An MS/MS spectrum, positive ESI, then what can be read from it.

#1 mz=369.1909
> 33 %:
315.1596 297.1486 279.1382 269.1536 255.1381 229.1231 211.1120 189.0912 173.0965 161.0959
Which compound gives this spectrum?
C19H29O7+; most likely C19H28O7 as [M+H]+. No structure assigned. Eluted at 3.4 min.
Peak assignments: 161.0959 C11H13O+ | 173.0965 C12H13O+ | 189.0912 C12H13O2+ | 255.1381 C17H19O2+ | 269.1536 C18H21O2+ | 279.1382 C19H19O2+ loss of H10O5 | 297.1486 C19H21O3+ loss of H8O4 | 315.1596 C19H23O4+ loss of 3 H2O

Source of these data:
Species: Homo sapiens
MS platform: Q Exactive
Study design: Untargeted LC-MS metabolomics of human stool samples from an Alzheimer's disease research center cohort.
Material: stool
Study: U19 Stanford ADRC Samples
Tags: metabolomics, stool samples
Accession: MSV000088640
